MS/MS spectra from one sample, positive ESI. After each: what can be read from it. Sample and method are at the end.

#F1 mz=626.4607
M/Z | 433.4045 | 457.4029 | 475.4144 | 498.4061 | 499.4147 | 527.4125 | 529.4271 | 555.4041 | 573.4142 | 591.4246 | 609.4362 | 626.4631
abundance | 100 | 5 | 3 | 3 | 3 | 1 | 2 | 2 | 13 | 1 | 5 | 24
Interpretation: Ion formula probably C35H64NO8+. Retention time: 4.6 min.
Peaks: 433.4045 C29H53O2+; 457.4029 C31H53O2+; 573.4142 C35H57O6+ loss of 2 H2O + NH3; 609.4362 C35H61O8+ loss of NH3; 626.4631 precursor

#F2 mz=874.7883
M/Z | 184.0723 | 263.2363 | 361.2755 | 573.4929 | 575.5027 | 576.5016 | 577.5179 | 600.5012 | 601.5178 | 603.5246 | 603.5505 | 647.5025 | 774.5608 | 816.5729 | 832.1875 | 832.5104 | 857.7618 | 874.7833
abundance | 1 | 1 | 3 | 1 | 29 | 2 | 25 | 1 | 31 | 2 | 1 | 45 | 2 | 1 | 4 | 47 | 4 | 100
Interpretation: [M+NH4]+ of TG 52:3, C55H100O6 (rule-based lipid annotation). Retention time: 4.9 min.
Peaks: 361.2755 C23H37O3+; 575.5027 C37H67O4+; 576.5016 C36H66NO4+; 577.5179 C37H69O4+; 601.5178 C39H69O4+; 857.7618 C55H101O6+ loss of NH3; 874.7833 precursor

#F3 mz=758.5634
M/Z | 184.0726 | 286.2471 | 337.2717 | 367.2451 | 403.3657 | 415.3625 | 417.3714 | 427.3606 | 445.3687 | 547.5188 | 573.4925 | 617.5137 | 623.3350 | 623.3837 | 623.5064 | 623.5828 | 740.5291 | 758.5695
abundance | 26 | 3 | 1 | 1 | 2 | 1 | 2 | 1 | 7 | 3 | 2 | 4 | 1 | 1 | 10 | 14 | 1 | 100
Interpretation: Lipid: PC 34:2 (C42H80NO8P, [M+H]+). Only the total of carbons and double bonds is known. Retention time: 4.9 min.
Peaks: 184.0726 C5H15NO4P+; 417.3714 C28H49O2+; 445.3687 C29H49O3+; 617.5137 C39H69O5+; 623.5064 C41H67O4+; 758.5695 precursor

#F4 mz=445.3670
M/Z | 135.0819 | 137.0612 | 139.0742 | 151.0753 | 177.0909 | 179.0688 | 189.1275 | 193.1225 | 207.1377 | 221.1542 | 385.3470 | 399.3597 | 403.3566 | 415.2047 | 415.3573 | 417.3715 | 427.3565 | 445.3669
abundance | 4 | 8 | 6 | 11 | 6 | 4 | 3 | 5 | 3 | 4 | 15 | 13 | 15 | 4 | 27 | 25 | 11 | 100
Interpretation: Composition C29H49O3+; not identified further. Class: Prenol lipids. Retention time: 4.9 min.
Peaks: 151.0753 C9H11O2+; 177.0909 C11H13O2+; 189.1275 C13H17O+; 193.1225 C12H17O2+; 207.1377 C13H19O2+; 221.1542 C14H21O2+; 385.3470 C27H45O+ loss of C2H4O2; 403.3566 C27H47O2+ loss of C2H2O; 415.3573 C28H47O2+ loss of CH2O; 417.3715 C28H49O2+ loss of CO; 427.3565 C29H47O2+ loss of H2O; 445.3669 precursor

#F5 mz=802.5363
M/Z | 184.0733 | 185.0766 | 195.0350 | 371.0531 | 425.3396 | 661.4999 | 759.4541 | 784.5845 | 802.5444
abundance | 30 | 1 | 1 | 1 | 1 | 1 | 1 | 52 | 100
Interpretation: [M+H]+ of PC 38:8, C46H76NO8P (rule-based lipid annotation). Only the total of carbons and double bonds is known. Retention time: 5.1 min.
Peaks: 184.0733 C5H15NO4P+; 802.5444 precursor

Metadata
Source: Rattus norvegicus
Preparation in this study: Lipid extraction from supraspinatus muscle.
Setting: left shoulder
Time: 60 days after surgery
Health: rotator cuff tear
Material: supraspinatus muscle
Title: Metabolomics Workbench ST000666 - GNPS - Rat Rotator Cuff Lipidomics
Tags: Metabolomics Workbench, ST000666, MS analysis
